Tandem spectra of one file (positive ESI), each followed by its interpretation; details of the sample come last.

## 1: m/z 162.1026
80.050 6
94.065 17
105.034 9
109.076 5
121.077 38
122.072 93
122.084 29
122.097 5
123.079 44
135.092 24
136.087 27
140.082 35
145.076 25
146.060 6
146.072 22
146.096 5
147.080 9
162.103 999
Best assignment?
The ion is C9H12N3+. (p = 1.00). RT 7.4 min.
Assigned peaks: 80.050 C5H6N+ loss of C4H6N2 | 94.065 C6H8N+ loss of C3H4N2 | 109.076 C6H9N2+ loss of C3H3N | 121.077 C7H9N2+ loss of C2H3N | 122.072 C6H8N3+ loss of C3H4 | 122.084 C7H10N2+• | 122.097 C8H12N+ loss of CN2 | 123.079 C6H9N3+• | 135.092 C8H11N2+ loss of HCN | 136.087 C7H10N3+ loss of C2H2 | 145.076 C9H9N2+ loss of NH3 | 146.072 C8H8N3+ loss of CH4 | 162.103 C9H12N3+ precursor

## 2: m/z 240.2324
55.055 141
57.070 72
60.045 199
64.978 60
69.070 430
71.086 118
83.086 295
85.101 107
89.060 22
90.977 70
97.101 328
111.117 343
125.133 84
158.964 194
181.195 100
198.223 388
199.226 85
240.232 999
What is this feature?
The ion is C15H30NO+. (p = 1.00). RT 7.5 min.
Assigned peaks: 55.055 C4H7+ loss of C11H23NO | 57.070 C4H9+ loss of C11H21NO | 60.045 C2H6NO+ loss of C13H24 | 69.070 C5H9+ loss of C10H21NO | 71.086 C5H11+ loss of C10H19NO | 83.086 C6H11+ loss of C9H19NO | 85.101 C6H13+ loss of C9H17NO | 97.101 C7H13+ loss of C8H17NO | 111.117 C8H15+ loss of C7H15NO | 125.133 C9H17+ loss of C6H13NO | 181.195 C13H25+ loss of C2H5NO | 198.223 C13H28N+ loss of C2H2O | 240.232 C15H30NO+ precursor

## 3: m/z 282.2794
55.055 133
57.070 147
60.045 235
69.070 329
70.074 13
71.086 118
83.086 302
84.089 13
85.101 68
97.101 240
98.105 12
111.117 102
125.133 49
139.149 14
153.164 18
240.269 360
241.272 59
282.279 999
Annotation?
The ion is C18H36NO+. May be an in-source fragment. (p = 1.00). RT 7.6 min.
Assigned peaks: 55.055 C4H7+ | 57.070 C4H9+ | 60.045 C2H6NO+ | 69.070 C5H9+ | 71.086 C5H11+ | 83.086 C6H11+ loss of C12H25NO | 85.101 C6H13+ loss of C12H23NO | 97.101 C7H13+ loss of C11H23NO | 111.117 C8H15+ loss of C10H21NO | 125.133 C9H17+ loss of C9H19NO | 153.164 C11H21+ loss of C7H15NO | 240.269 C16H34N+ loss of C2H2O | 282.279 C18H36NO+ precursor

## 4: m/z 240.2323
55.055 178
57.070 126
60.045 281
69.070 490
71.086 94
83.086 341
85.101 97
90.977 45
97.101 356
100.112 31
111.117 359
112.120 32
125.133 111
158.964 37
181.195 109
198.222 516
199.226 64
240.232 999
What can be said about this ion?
The ion is C15H30NO+. (p = 1.00). RT 7.7 min.
Assigned peaks: 55.055 C4H7+ loss of C11H23NO | 57.070 C4H9+ loss of C11H21NO | 60.045 C2H6NO+ loss of C13H24 | 69.070 C5H9+ loss of C10H21NO | 71.086 C5H11+ loss of C10H19NO | 83.086 C6H11+ loss of C9H19NO | 85.101 C6H13+ loss of C9H17NO | 97.101 C7H13+ loss of C8H17NO | 100.112 C6H14N+ loss of C9H16O | 111.117 C8H15+ loss of C7H15NO | 125.133 C9H17+ loss of C6H13NO | 181.195 C13H25+ loss of C2H5NO | 198.222 C13H28N+ loss of C2H2O | 240.232 C15H30NO+ precursor

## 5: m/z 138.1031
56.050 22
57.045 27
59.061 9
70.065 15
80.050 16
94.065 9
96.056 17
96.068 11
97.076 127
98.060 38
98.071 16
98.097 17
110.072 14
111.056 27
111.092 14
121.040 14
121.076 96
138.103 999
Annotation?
The ion is C7H12N3+. (p = 1.00). RT 7.5 min.
Assigned peaks: 56.050 C3H6N+ loss of C4H6N2 | 57.045 C2H5N2+ loss of C5H7N | 59.061 C2H7N2+ loss of C5H5N | 70.065 C4H8N+ loss of C3H4N2 | 80.050 C5H6N+ loss of C2H6N2 | 94.065 C6H8N+ loss of CH4N2 | 96.056 C4H6N3+ loss of C3H6 | 97.076 C5H9N2+ loss of C2H3N | 98.071 C4H8N3+ loss of C3H4 | 98.097 C6H12N+ loss of CN2 | 110.072 C5H8N3+ loss of C2H4 | 111.092 C6H11N2+ loss of HCN | 121.076 C7H9N2+ loss of NH3 | 138.103 C7H12N3+ precursor

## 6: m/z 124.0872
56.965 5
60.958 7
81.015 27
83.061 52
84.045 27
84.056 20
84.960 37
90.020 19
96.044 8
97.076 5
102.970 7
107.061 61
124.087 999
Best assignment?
The ion is C6H10N3+. Likely class: Diazines. (p = 1.00). RT 7.8 min.
Assigned peaks: 83.061 C4H7N2+ loss of C2H3N | 84.056 C3H6N3+ loss of C3H4 | 97.076 C5H9N2+ loss of HCN | 107.061 C6H7N2+ loss of NH3 | 124.087 C6H10N3+ precursor

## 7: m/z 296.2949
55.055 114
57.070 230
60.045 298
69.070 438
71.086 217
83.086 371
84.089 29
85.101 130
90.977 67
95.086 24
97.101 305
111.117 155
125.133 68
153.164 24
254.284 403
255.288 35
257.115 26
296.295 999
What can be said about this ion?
The ion is C19H38NO+. (p = 1.00). RT 7.4 min.
Assigned peaks: 55.055 C4H7+ | 57.070 C4H9+ | 60.045 C2H6NO+ | 69.070 C5H9+ | 71.086 C5H11+ | 83.086 C6H11+ | 85.101 C6H13+ | 95.086 C7H11+ | 97.101 C7H13+ loss of C12H25NO | 111.117 C8H15+ loss of C11H23NO | 125.133 C9H17+ loss of C10H21NO | 153.164 C11H21+ loss of C8H17NO | 254.284 C17H36N+ loss of C2H2O | 296.295 C19H38NO+ precursor

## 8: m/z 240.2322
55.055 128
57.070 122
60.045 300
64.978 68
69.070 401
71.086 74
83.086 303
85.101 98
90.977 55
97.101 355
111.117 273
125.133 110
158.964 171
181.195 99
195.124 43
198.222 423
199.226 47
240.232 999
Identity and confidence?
The ion is C15H30NO+. (p = 1.00). RT 7.4 min.
Assigned peaks: 55.055 C4H7+ loss of C11H23NO | 57.070 C4H9+ loss of C11H21NO | 60.045 C2H6NO+ loss of C13H24 | 69.070 C5H9+ loss of C10H21NO | 71.086 C5H11+ loss of C10H19NO | 83.086 C6H11+ loss of C9H19NO | 85.101 C6H13+ loss of C9H17NO | 97.101 C7H13+ loss of C8H17NO | 111.117 C8H15+ loss of C7H15NO | 125.133 C9H17+ loss of C6H13NO | 181.195 C13H25+ loss of C2H5NO | 198.222 C13H28N+ loss of C2H2O | 240.232 C15H30NO+ precursor

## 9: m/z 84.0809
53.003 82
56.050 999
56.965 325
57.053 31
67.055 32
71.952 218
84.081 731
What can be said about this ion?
The ion is C5H10N+. (p = 0.99). RT 8.0 min.
Assigned peaks: 56.050 C3H6N+ loss of C2H4 | 84.081 C5H10N+ precursor
Chance of each structure for C5H11NO [M+H-H2O]+: N-Butylformamide, CCCCNC=O 9% | Pentanamide, CCCCC(N)=O 5% | N-Isobutylformamide, CC(C)CNC=O 3% | Diethylformamide, CCN(C=O)CC 3% | not listed 80%

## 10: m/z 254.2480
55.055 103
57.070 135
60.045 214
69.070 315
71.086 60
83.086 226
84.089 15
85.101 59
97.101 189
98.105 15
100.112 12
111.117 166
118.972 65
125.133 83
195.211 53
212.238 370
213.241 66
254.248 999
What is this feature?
Ion C16H32NO+, likely [M+H]+ of C16H31NO; structure open. (p = 0.82). RT 7.4 min.
Assigned peaks: 55.055 C4H7+ loss of C12H25NO | 57.070 C4H9+ loss of C12H23NO | 60.045 C2H6NO+ loss of C14H26 | 69.070 C5H9+ loss of C11H23NO | 71.086 C5H11+ loss of C11H21NO | 83.086 C6H11+ loss of C10H21NO | 85.101 C6H13+ loss of C10H19NO | 97.101 C7H13+ loss of C9H19NO | 111.117 C8H15+ loss of C8H17NO | 125.133 C9H17+ loss of C7H15NO | 195.211 C14H27+ loss of C2H5NO | 212.238 C14H30N+ loss of C2H2O | 254.248 C16H32NO+ precursor

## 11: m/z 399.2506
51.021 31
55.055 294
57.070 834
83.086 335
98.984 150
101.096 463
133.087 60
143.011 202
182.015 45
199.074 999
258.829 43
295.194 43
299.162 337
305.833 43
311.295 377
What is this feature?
Tri(butoxyethyl)phosphate, CCCCOCCOP(=O)(OCCOCCCC)OCCOCCCC; C18H39O7P, [M+H]+. No standard was run. (p = 0.95). RT 7.6 min.
Assigned peaks: 55.055 C4H7+ | 57.070 C4H9+ | 83.086 C6H11+ | 98.984 H4O4P+ | 101.096 C6H13O+ | 133.087 C6H13O3+ | 143.011 C2H8O5P+ | 199.074 C6H16O5P+ | 299.162 C12H28O6P+ loss of C6H12O
Chance of each structure for C18H39O7P [M+H]+: Tri(butoxyethyl)phosphate, CCCCOCCOP(=O)(OCCOCCCC)OCCOCCCC 95% | not listed 5%

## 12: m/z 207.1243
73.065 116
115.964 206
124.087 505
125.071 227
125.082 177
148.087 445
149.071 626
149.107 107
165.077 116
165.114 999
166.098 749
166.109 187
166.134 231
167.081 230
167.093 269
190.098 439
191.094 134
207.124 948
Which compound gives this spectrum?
The ion is C10H15N4O+. (p = 0.99). RT 7.5 min.
Assigned peaks: 73.065 C4H9O+ loss of C6H6N4 | 124.087 C6H10N3+ loss of C4H5NO | 125.071 C6H9N2O+ loss of C4H6N2 | 125.082 C5H9N4+ loss of C5H6O | 148.087 C8H10N3+ loss of C2H5NO | 149.071 C8H9N2O+ loss of C2H6N2 | 149.107 C9H13N2+ loss of CH2N2O | 165.077 C7H9N4O+ loss of C3H6 | 165.114 C8H13N4+ loss of C2H2O | 166.098 C8H12N3O+ loss of C2H3N | 167.093 C7H11N4O+ loss of C3H4 | 190.098 C10H12N3O+ loss of NH3 | 191.094 C9H11N4O+ loss of CH4 | 207.124 C10H15N4O+ precursor

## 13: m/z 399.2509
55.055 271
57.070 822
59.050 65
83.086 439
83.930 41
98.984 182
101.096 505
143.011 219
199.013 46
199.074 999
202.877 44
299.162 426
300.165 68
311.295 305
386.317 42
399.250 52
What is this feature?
Tri(butoxyethyl)phosphate, CCCCOCCOP(=O)(OCCOCCCC)OCCOCCCC; C18H39O7P, [M+H]+. No standard was run. Likely class: Organic phosphoric acids and derivatives. (p = 0.96). RT 7.5 min.
Assigned peaks: 55.055 C4H7+ | 57.070 C4H9+ | 59.050 C3H7O+ | 83.086 C6H11+ | 98.984 H4O4P+ | 101.096 C6H13O+ | 143.011 C2H8O5P+ | 199.074 C6H16O5P+ | 299.162 C12H28O6P+ loss of C6H12O | 399.250 C18H40O7P+ precursor
Chance of each structure for C18H39O7P [M+H]+: Tri(butoxyethyl)phosphate, CCCCOCCOP(=O)(OCCOCCCC)OCCOCCCC 96% | not listed 4%

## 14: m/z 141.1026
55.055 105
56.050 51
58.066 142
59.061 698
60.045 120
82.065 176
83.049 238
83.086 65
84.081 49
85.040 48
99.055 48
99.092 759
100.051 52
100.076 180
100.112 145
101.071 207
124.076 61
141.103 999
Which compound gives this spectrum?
The ion is C7H13N2O+. (p = 1.00). RT 7.4 min.
Assigned peaks: 55.055 C4H7+ loss of C3H6N2O | 56.050 C3H6N+ loss of C4H7NO | 58.066 C3H8N+ loss of C4H5NO | 59.061 C2H7N2+ loss of C5H6O | 60.045 C2H6NO+ loss of C5H7N | 82.065 C5H8N+ loss of C2H5NO | 83.049 C5H7O+ loss of C2H6N2 | 83.086 C6H11+ loss of CH2N2O | 84.081 C5H10N+ loss of C2H3NO | 85.040 C3H5N2O+ loss of C4H8 | 99.055 C4H7N2O+ loss of C3H6 | 99.092 C5H11N2+ loss of C2H2O | 100.076 C5H10NO+ loss of C2H3N | 101.071 C4H9N2O+ loss of C3H4 | 124.076 C7H10NO+ loss of NH3 | 141.103 C7H13N2O+ precursor

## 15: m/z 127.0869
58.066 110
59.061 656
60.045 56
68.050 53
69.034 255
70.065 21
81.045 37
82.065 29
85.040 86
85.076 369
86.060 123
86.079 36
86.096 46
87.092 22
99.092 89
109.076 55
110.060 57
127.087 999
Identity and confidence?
The ion is C6H11N2O+. (p = 1.00). RT 7.4 min.
Assigned peaks: 58.066 C3H8N+ loss of C3H3NO | 59.061 C2H7N2+ loss of C4H4O | 60.045 C2H6NO+ loss of C4H5N | 68.050 C4H6N+ loss of C2H5NO | 69.034 C4H5O+ loss of C2H6N2 | 81.045 C4H5N2+ loss of C2H6O | 82.065 C5H8N+ loss of CH3NO | 85.040 C3H5N2O+ loss of C3H6 | 85.076 C4H9N2+ loss of C2H2O | 86.060 C4H8NO+ loss of C2H3N | 99.092 C5H11N2+ loss of CO | 109.076 C6H9N2+ loss of H2O | 110.060 C6H8NO+ loss of NH3 | 127.087 C6H11N2O+ precursor

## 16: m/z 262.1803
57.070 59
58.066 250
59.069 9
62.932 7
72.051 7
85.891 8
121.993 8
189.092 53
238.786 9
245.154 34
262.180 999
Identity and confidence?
The ion is C16H24NO2+. (p = 1.00). RT 7.5 min.
Assigned peaks: 57.070 C4H9+ | 58.066 C3H8N+ | 189.092 C12H13O2+ loss of C4H11N | 245.154 C16H21O2+ loss of NH3 | 262.180 C16H24NO2+ precursor

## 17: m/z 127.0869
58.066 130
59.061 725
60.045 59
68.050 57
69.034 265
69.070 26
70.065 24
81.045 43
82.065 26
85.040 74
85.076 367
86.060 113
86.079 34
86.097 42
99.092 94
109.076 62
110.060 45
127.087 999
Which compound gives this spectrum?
Ion C6H11N2O+, likely [M+H]+ of C6H10N2O; structure open. (p = 0.91). RT 7.6 min.
Assigned peaks: 58.066 C3H8N+ loss of C3H3NO | 59.061 C2H7N2+ loss of C4H4O | 60.045 C2H6NO+ loss of C4H5N | 68.050 C4H6N+ loss of C2H5NO | 69.034 C4H5O+ loss of C2H6N2 | 81.045 C4H5N2+ loss of C2H6O | 85.040 C3H5N2O+ loss of C3H6 | 85.076 C4H9N2+ loss of C2H2O | 86.060 C4H8NO+ loss of C2H3N | 99.092 C5H11N2+ loss of CO | 109.076 C6H9N2+ loss of H2O | 110.060 C6H8NO+ loss of NH3 | 127.087 C6H11N2O+ precursor
Chance of each structure for C6H10N2O [M+H]+: 2,4-dimethyl-4,5-dihydro-1H-pyrimidin-6-one, CC1=NC(C)CC(=O)N1 45% | 2-methyl-1,4,5,6-tetrahydro-1,3-diazepin-7-one, CC1=NCCCC(=O)N1 6% | not listed 49%

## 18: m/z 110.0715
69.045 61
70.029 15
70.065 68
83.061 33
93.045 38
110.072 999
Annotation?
The ion is C5H8N3+. (p = 1.00). RT 7.4 min.
Assigned peaks: 69.045 C3H5N2+ loss of C2H3N | 70.065 C4H8N+ loss of CN2 | 83.061 C4H7N2+ loss of HCN | 93.045 C5H5N2+ loss of NH3 | 110.072 C5H8N3+ precursor

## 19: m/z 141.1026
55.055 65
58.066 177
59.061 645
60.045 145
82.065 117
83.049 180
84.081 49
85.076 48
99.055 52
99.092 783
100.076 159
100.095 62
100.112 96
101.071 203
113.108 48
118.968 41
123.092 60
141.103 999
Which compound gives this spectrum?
The ion is C7H13N2O+. (p = 1.00). RT 7.6 min.
Assigned peaks: 55.055 C4H7+ loss of C3H6N2O | 58.066 C3H8N+ loss of C4H5NO | 59.061 C2H7N2+ loss of C5H6O | 60.045 C2H6NO+ loss of C5H7N | 82.065 C5H8N+ loss of C2H5NO | 83.049 C5H7O+ loss of C2H6N2 | 84.081 C5H10N+ loss of C2H3NO | 85.076 C4H9N2+ loss of C3H4O | 99.055 C4H7N2O+ loss of C3H6 | 99.092 C5H11N2+ loss of C2H2O | 100.076 C5H10NO+ loss of C2H3N | 101.071 C4H9N2O+ loss of C3H4 | 113.108 C6H13N2+ loss of CO | 123.092 C7H11N2+ loss of H2O | 141.103 C7H13N2O+ precursor

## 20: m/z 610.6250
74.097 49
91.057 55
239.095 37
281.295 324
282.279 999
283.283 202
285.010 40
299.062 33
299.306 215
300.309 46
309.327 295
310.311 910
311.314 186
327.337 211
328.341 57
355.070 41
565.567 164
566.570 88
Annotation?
The ion is C38H80N3O2+. This ion alone may not settle the call. (p = 0.94). RT 7.5 min.
Assigned peaks: 74.097 C4H12N+ | 281.295 C18H37N2+ | 282.279 C18H36NO+ | 299.306 C18H39N2O+ | 309.327 C20H41N2+ | 310.311 C20H40NO+ | 327.337 C20H43N2O+ | 565.567 C36H73N2O2+ loss of C2H7N

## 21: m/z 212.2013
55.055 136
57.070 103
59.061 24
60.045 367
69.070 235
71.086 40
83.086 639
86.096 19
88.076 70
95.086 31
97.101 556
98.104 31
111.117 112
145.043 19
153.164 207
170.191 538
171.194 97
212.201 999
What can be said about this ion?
The ion is C13H26NO+. (p = 1.00). RT 7.4 min.
Assigned peaks: 55.055 C4H7+ loss of C9H19NO | 57.070 C4H9+ loss of C9H17NO | 60.045 C2H6NO+ loss of C11H20 | 69.070 C5H9+ loss of C8H17NO | 71.086 C5H11+ loss of C8H15NO | 83.086 C6H11+ loss of C7H15NO | 88.076 C4H10NO+ loss of C9H16 | 95.086 C7H11+ loss of C6H15NO | 97.101 C7H13+ loss of C6H13NO | 111.117 C8H15+ loss of C5H11NO | 153.164 C11H21+ loss of C2H5NO | 170.191 C11H24N+ loss of C2H2O | 212.201 C13H26NO+ precursor

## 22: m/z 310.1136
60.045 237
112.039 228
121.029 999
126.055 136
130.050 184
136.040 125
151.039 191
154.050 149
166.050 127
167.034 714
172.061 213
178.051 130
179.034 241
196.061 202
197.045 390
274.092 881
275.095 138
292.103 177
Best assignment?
Putatively N-acetylneuraminate (C11H19NO9, [M+H]+): O1C(C(O)C(O)CO)C(N=C(C)O)C(O)CC1(O)C(=O)O Ambiguous: Aceneuramic acid (CC(=O)NC(C(O)CC(=O)C(=O)O)C(O)C(O)C(O)CO) fits too. Compound class: Organic oxygen compounds / Organooxygen compounds. RT 8.6 min.
Assigned peaks: 60.045 C2H6NO+ | 112.039 C5H6NO2+ loss of C6H14O7 | 121.029 C7H5O2+ loss of C4H15NO7 | 126.055 C6H8NO2+ loss of C5H12O7 | 130.050 C5H8NO3+ loss of C6H12O6 | 136.040 C7H6NO2+ loss of C4H14O7 | 151.039 C8H7O3+ loss of C3H13NO6 | 154.050 C7H8NO3+ loss of C4H12O6 | 166.050 C8H8NO3+ loss of C3H12O6 | 167.034 C8H7O4+ loss of C3H13NO5 | 172.061 C7H10NO4+ loss of C4H10O5 | 178.051 C9H8NO3+ loss of C2H12O6 | 179.034 C9H7O4+ loss of C2H13NO5 | 196.061 C9H10NO4+ loss of C2H10O5 | 197.045 C9H9O5+ loss of C2H11NO4 | 274.092 C11H16NO7+ loss of 2 H2O | 292.103 C11H18NO8+ loss of H2O

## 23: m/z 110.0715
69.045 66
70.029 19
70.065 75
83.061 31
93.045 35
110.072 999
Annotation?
The ion is C5H8N3+. (p = 1.00). RT 7.6 min.
Assigned peaks: 69.045 C3H5N2+ loss of C2H3N | 70.065 C4H8N+ loss of CN2 | 83.061 C4H7N2+ loss of HCN | 93.045 C5H5N2+ loss of NH3 | 110.072 C5H8N3+ precursor

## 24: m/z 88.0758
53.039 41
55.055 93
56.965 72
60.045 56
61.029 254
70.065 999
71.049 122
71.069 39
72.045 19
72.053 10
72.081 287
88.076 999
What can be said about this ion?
Ion C4H10NO+, likely [M+H]+ of C4H9NO; structure open. (p = 0.94). RT 8.2 min.
Assigned peaks: 53.039 C4H5+ loss of H2O + NH3 | 60.045 C2H6NO+ loss of C2H4 | 70.065 C4H8N+ loss of H2O | 71.049 C4H7O+ loss of NH3 | 88.076 C4H10NO+ precursor
Chance of each structure for C4H9NO [M+H]+: Isobutyramide, CC(C)C(N)=O 25% | 3-aminobutan-2-one, CC(=O)C(C)N 5% | not listed 70%

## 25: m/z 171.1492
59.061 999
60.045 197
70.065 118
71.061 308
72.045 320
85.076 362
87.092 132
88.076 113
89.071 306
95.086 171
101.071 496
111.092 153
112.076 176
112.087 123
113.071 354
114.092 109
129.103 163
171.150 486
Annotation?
Ion C9H19N2O+, likely [M+H]+ of C9H18N2O; structure open. (p = 0.82). RT 7.7 min.
Assigned peaks: 59.061 C2H7N2+ loss of C7H12O | 60.045 C2H6NO+ loss of C7H13N | 70.065 C4H8N+ loss of C5H11NO | 71.061 C3H7N2+ loss of C6H12O | 72.045 C3H6NO+ loss of C6H13N | 85.076 C4H9N2+ loss of C5H10O | 87.092 C4H11N2+ loss of C5H8O | 88.076 C4H10NO+ loss of C5H9N | 89.071 C3H9N2O+ loss of C6H10 | 95.086 C7H11+ loss of C2H8N2O | 101.071 C4H9N2O+ loss of C5H10 | 111.092 C6H11N2+ loss of C3H8O | 112.076 C6H10NO+ loss of C3H9N | 113.071 C5H9N2O+ loss of C4H10 | 114.092 C6H12NO+ loss of C3H7N | 129.103 C6H13N2O+ loss of C3H6 | 171.150 C9H19N2O+ precursor

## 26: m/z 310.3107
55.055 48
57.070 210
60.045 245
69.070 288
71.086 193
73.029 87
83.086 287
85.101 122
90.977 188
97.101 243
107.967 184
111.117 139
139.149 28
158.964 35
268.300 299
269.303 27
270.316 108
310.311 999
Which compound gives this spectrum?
The ion is C20H40NO+. May be an in-source fragment. (p = 1.00). RT 7.5 min.
Assigned peaks: 55.055 C4H7+ | 57.070 C4H9+ | 60.045 C2H6NO+ | 69.070 C5H9+ | 71.086 C5H11+ | 83.086 C6H11+ | 85.101 C6H13+ | 97.101 C7H13+ | 111.117 C8H15+ loss of C12H25NO | 139.149 C10H19+ loss of C10H21NO | 268.300 C18H38N+ loss of C2H2O | 310.311 C20H40NO+ precursor

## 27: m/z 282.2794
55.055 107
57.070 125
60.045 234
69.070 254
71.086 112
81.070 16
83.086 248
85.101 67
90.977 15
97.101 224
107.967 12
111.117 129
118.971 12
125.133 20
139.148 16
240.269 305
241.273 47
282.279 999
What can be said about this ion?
The ion is C18H36NO+. May be an in-source fragment. (p = 1.00). RT 7.5 min.
Assigned peaks: 55.055 C4H7+ | 57.070 C4H9+ | 60.045 C2H6NO+ | 69.070 C5H9+ | 71.086 C5H11+ | 81.070 C6H9+ | 83.086 C6H11+ loss of C12H25NO | 85.101 C6H13+ loss of C12H23NO | 97.101 C7H13+ loss of C11H23NO | 111.117 C8H15+ loss of C10H21NO | 125.133 C9H17+ loss of C9H19NO | 139.148 C10H19+ loss of C8H17NO | 240.269 C16H34N+ loss of C2H2O | 282.279 C18H36NO+ precursor

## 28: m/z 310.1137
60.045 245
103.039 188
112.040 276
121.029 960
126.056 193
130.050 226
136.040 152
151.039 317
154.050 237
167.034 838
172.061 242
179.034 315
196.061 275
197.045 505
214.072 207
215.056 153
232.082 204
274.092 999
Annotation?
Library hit: N-acetylneuraminate; C11H19NO9; [M+H]+; CC(O)=NC1C(O)CC(O)(C(=O)O)OC1C(O)C(O)CO. Could also be Aceneuramic acid (CC(=O)NC(C(O)CC(=O)C(=O)O)C(O)C(O)C(O)CO). RT 8.5 min.
Assigned peaks: 60.045 C2H6NO+ | 103.039 C4H7O3+ | 112.040 C5H6NO2+ loss of C6H14O7 | 121.029 C7H5O2+ loss of C4H15NO7 | 126.056 C6H8NO2+ loss of C5H12O7 | 130.050 C5H8NO3+ loss of C6H12O6 | 136.040 C7H6NO2+ loss of C4H14O7 | 151.039 C8H7O3+ loss of C3H13NO6 | 154.050 C7H8NO3+ loss of C4H12O6 | 167.034 C8H7O4+ loss of C3H13NO5 | 172.061 C7H10NO4+ loss of C4H10O5 | 179.034 C9H7O4+ loss of C2H13NO5 | 196.061 C9H10NO4+ loss of C2H10O5 | 197.045 C9H9O5+ loss of C2H11NO4 | 214.072 C9H12NO5+ loss of C2H8O4 | 215.056 C9H11O6+ loss of C2H9NO3 | 232.082 C9H14NO6+ loss of C2H6O3 | 274.092 C11H16NO7+ loss of 2 H2O

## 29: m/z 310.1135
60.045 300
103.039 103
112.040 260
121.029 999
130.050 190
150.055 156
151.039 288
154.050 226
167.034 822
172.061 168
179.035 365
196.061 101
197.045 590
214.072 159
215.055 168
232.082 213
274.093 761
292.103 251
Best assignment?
N-acetylneuraminate, C11H19NO9, [M+H]+, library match (level 2). SMILES CC(O)=NC1C(O)CC(O)(C(=O)O)OC1C(O)C(O)CO Could also be Aceneuramic acid (CC(=O)NC(C(O)CC(=O)C(=O)O)C(O)C(O)C(O)CO). RT 8.3 min.
Assigned peaks: 60.045 C2H6NO+ | 103.039 C4H7O3+ | 112.040 C5H6NO2+ loss of C6H14O7 | 121.029 C7H5O2+ loss of C4H15NO7 | 130.050 C5H8NO3+ loss of C6H12O6 | 150.055 C8H8NO2+ loss of C3H12O7 | 151.039 C8H7O3+ loss of C3H13NO6 | 154.050 C7H8NO3+ loss of C4H12O6 | 167.034 C8H7O4+ loss of C3H13NO5 | 172.061 C7H10NO4+ loss of C4H10O5 | 179.035 C9H7O4+ loss of C2H13NO5 | 196.061 C9H10NO4+ loss of C2H10O5 | 197.045 C9H9O5+ loss of C2H11NO4 | 214.072 C9H12NO5+ loss of C2H8O4 | 215.055 C9H11O6+ loss of C2H9NO3 | 232.082 C9H14NO6+ loss of C2H6O3 | 274.093 C11H16NO7+ loss of 2 H2O | 292.103 C11H18NO8+ loss of H2O

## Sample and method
Organism or sample type: Mus musculus
Instrument: Q Exactive
Material: blood plasma
Time: 10 weeks
Project: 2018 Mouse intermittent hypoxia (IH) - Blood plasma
Keywords: intermittent hypoxia, Blood plasma
